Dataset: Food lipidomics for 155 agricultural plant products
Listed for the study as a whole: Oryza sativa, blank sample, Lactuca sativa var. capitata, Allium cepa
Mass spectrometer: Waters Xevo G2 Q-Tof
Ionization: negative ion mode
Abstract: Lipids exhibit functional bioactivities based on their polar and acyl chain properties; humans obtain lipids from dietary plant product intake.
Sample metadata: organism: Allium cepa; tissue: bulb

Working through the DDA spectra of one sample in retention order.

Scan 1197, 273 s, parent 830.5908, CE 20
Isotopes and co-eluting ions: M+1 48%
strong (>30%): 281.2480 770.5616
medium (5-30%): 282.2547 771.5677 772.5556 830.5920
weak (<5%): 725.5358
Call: Lipid: PC 18:1_18:1 (C44H84NO8P, [M+HCOO]-).
Assigned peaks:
281.2480 = C18H33O2-
770.5616 = C43H81NO8P-
772.5556 = C42H79NO9P-
830.5920 = precursor

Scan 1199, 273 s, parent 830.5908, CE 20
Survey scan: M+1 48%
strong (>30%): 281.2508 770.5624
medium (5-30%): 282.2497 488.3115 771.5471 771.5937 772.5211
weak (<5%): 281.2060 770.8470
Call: Level 3: PC 18:1_18:1 | C44H84NO8P | [M+HCOO]-.
Assigned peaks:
281.2508 = C18H33O2-
488.3115 = C25H47NO6P-
770.5624 = C43H81NO8P-
771.5471 = C43H80O9P-
772.5211 = C41H75NO10P-

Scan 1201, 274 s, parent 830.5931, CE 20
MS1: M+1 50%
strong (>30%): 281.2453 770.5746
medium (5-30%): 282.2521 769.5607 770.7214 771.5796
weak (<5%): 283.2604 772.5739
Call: phosphatidylcholine; PC 18:1_18:1; C44H84NO8P; [M+HCOO]-.
Assigned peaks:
281.2453 = C18H33O2-

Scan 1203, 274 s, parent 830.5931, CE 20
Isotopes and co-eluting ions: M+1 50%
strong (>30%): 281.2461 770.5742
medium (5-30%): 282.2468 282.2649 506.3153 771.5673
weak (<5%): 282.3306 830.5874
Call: Level 3: PC 18:1_18:1 | C44H84NO8P | [M+HCOO]-. Chain lengths come from the fragments; sn-positions and double-bond positions are open.
Assigned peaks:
281.2461 = C18H33O2-
830.5874 = precursor

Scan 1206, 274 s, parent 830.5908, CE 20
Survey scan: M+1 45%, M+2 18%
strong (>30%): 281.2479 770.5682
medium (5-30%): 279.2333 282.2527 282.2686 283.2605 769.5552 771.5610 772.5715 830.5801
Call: [M+HCOO]- of PC 18:1_18:1, C44H84NO8P (rule-based lipid annotation).
Assigned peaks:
279.2333 = C18H31O2-
281.2479 = C18H33O2-
770.5682 = C43H81NO8P-
771.5610 = C43H80O9P-

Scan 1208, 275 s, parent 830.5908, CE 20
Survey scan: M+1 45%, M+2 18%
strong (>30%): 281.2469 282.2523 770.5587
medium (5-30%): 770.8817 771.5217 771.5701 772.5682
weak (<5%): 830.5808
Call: PC 18:1_18:1, C44H84NO8P, [M+HCOO]-; phosphatidylcholine by its class-specific fragments.
Assigned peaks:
281.2469 = C18H33O2-
771.5217 = C42H76O10P-
830.5808 = precursor

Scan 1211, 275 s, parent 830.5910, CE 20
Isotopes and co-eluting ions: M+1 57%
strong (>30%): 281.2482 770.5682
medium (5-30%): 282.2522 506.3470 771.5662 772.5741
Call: [M+HCOO]- of PC 18:1_18:1, C44H84NO8P (rule-based lipid annotation). Chain lengths come from the fragments; sn-positions and double-bond positions are open.
Assigned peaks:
281.2482 = C18H33O2-
506.3470 = C29H48NO6-
770.5682 = C43H81NO8P-

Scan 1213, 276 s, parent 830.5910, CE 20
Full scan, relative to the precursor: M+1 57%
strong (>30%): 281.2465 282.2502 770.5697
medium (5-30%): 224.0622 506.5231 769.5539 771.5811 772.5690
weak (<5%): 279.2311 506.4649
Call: Head-group and chain ions give phosphatidylcholine: PC 18:1_18:1, C44H84NO8P, [M+HCOO]-.
Assigned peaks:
279.2311 = C18H31O2-
281.2465 = C18H33O2-
506.4649 = C29H65NO3P-
770.5697 = C43H81NO8P-

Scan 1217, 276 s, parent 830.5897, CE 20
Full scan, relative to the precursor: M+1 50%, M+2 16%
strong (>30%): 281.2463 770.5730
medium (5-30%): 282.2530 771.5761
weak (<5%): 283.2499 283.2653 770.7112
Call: PC 18:1_18:1, C44H84NO8P, [M+HCOO]-; phosphatidylcholine by its class-specific fragments.
Assigned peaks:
281.2463 = C18H33O2-
770.5730 = C43H81NO8P-

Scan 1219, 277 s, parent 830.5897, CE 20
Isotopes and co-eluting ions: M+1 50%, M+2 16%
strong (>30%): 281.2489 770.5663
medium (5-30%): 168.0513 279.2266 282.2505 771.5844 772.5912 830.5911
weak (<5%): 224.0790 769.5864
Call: Fragments are those of a phosphatidylcholine. Mass fits PC 18:1_18:1, C44H84NO8P, as [M+HCOO]-.
Assigned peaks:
168.0513 = C4H10NO6-
281.2489 = C18H33O2-
770.5663 = C43H81NO8P-
771.5844 = C44H84O8P-
830.5911 = precursor

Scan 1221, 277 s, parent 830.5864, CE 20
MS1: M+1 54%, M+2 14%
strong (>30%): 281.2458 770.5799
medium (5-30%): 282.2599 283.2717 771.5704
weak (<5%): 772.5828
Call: Level 3: PC 18:1_18:1 | C44H84NO8P | [M+HCOO]-. Double-bond positions are not determined.
Assigned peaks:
281.2458 = C18H33O2-

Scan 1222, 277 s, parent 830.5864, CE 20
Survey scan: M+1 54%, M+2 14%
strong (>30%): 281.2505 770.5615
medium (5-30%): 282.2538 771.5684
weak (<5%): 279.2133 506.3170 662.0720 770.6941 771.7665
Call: Head-group and chain ions give phosphatidylcholine: PC 18:1_18:1, C44H84NO8P, [M+HCOO]-.
Assigned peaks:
279.2133 = C21H27-
281.2505 = C18H33O2-
770.5615 = C43H81NO8P-

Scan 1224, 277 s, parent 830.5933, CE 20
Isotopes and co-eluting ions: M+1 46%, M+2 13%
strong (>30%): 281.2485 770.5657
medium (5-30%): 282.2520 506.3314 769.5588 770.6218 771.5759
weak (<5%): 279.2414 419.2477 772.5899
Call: phosphatidylcholine; PC 18:1_18:1; C44H84NO8P; [M+HCOO]-.
Assigned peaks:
281.2485 = C18H33O2-
770.5657 = C43H81NO8P-

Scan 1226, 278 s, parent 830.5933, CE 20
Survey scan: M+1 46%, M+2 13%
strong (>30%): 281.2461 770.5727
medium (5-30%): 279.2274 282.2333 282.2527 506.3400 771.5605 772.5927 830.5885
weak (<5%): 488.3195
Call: Level 3: PC 18:1_18:1 | C44H84NO8P | [M+HCOO]-.
Assigned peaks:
281.2461 = C18H33O2-
770.5727 = C43H81NO8P-
771.5605 = C43H80O9P-
830.5885 = precursor

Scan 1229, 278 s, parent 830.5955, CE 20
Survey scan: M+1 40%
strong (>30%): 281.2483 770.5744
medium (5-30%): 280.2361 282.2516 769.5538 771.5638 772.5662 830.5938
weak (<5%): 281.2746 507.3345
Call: [M+HCOO]- of PC 18:1_18:1, C44H84NO8P (rule-based lipid annotation).
Assigned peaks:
281.2483 = C18H33O2-
507.3345 = C29H47O7-
830.5938 = precursor

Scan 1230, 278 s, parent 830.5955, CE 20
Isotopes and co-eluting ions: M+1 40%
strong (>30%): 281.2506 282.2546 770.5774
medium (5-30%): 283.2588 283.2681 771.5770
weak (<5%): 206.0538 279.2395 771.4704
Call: Head-group and chain ions give phosphatidylcholine: PC 18:1_18:1, C44H84NO8P, [M+HCOO]-.
Assigned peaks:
281.2506 = C18H33O2-

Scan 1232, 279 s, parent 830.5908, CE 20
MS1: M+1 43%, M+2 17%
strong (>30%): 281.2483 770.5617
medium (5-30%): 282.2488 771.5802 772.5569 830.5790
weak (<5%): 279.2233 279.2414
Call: Level 3: PC 18:1_18:1 | C44H84NO8P | [M+HCOO]-.
Assigned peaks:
281.2483 = C18H33O2-
770.5617 = C43H81NO8P-
772.5569 = C42H79NO9P-

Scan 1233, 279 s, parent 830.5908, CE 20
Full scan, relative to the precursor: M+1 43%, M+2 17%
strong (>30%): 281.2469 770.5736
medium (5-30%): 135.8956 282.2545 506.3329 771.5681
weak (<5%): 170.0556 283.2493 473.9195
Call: Fragments are those of a phosphatidylcholine. Mass fits PC 18:1_18:1, C44H84NO8P, as [M+HCOO]-.
Assigned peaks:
281.2469 = C18H33O2-
770.5736 = C43H81NO8P-

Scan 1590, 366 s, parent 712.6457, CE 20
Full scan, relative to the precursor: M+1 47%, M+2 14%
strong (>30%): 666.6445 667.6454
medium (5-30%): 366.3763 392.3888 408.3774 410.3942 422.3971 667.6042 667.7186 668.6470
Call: Ion C43H86NO6-, likely [M+HCOO]- of C42H85NO4; structure open.
Assigned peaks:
366.3763 = C24H48NO-
392.3888 = C26H50NO-
422.3971 = C27H52NO2-
666.6445 = C42H84NO4-

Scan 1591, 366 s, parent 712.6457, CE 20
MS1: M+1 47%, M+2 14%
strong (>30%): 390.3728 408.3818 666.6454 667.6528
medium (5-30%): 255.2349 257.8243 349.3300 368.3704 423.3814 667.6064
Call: The ion is C43H86NO6-. Class: Sphingolipids.
Assigned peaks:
255.2349 = C16H31O2-
390.3728 = C26H48NO-
408.3818 = C26H50NO2-
423.3814 = C27H51O3-
666.6454 = C42H84NO4-

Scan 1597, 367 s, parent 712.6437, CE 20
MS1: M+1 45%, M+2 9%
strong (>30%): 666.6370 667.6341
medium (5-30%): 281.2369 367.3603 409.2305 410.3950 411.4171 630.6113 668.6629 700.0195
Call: The ion is C43H86NO6-. Class: Sphingolipids.
Assigned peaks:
367.3603 = C24H47O2-
411.4171 = C27H55O2-
666.6370 = C42H84NO4-
668.6629 = C42H86NO4-

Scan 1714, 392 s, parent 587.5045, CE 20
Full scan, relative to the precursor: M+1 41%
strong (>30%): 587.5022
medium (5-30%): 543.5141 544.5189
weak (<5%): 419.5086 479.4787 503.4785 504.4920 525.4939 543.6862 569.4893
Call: Ion C38H67O4-, likely [M-H]- of C38H68O4; structure open. Class: Organooxygen compounds.
Ranked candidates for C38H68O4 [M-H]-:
CCCCCCCCCCCCCCCCCCCCCCCCCCCCCCCC(=O)c1c(O)cc(O)cc1O (in silico) (11%)
other (89%)
Assigned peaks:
503.4785 = C34H63O2-
543.5141 = C37H67O2-
569.4893 = C38H65O3-
587.5022 = precursor

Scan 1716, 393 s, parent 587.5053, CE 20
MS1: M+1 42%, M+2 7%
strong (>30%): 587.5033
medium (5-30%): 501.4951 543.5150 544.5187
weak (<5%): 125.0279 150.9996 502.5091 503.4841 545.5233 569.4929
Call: Ion C38H67O4-, likely [M-H]- of C38H68O4; structure open. Class: Organooxygen compounds.
Ranked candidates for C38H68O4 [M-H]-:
CCCCCCCCCCCCCCCCCCCCCCCCCCCCCCCC(=O)c1c(O)cc(O)cc1O (in silico) (11%)
other (89%)
Assigned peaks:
503.4841 = C34H63O2-
543.5150 = C37H67O2-
569.4929 = C38H65O3-
587.5033 = precursor

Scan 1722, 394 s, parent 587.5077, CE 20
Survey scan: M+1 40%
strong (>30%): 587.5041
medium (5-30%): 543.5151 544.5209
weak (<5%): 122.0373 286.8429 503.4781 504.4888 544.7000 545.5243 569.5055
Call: Ion C38H67O4-, likely [M-H]- of C38H68O4; structure open. Class: Organooxygen compounds.
Ranked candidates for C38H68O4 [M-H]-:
CCCCCCCCCCCCCCCCCCCCCCCCCCCCCCCC(=O)c1c(O)cc(O)cc1O (in silico) (11%)
other (89%)
Assigned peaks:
503.4781 = C34H63O2-
543.5151 = C37H67O2-
587.5041 = precursor

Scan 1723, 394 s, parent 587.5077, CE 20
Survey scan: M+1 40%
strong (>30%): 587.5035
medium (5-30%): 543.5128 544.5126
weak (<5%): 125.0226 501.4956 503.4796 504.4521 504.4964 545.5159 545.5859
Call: Ion C38H67O4-, likely [M-H]- of C38H68O4; structure open.
Ranked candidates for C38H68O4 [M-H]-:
CCCCCCCCCCCCCCCCCCCCCCCCCCCCCCCC(=O)c1c(O)cc(O)cc1O (in silico) (11%)
other (89%)
Assigned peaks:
125.0226 = C6H5O3-
503.4796 = C34H63O2-
543.5128 = C37H67O2-
587.5035 = precursor

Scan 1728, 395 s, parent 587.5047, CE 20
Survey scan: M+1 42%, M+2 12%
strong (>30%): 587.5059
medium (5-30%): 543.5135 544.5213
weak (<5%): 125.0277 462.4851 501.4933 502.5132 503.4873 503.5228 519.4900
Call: Ion C38H67O4-, likely [M-H]- of C38H68O4; structure open.
Ranked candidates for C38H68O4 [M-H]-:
CCCCCCCCCCCCCCCCCCCCCCCCCCCCCCCC(=O)c1c(O)cc(O)cc1O (in silico) (11%)
other (89%)
Assigned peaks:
503.4873 = C34H63O2-
503.5228 = C35H67O-
543.5135 = C37H67O2-
587.5059 = precursor
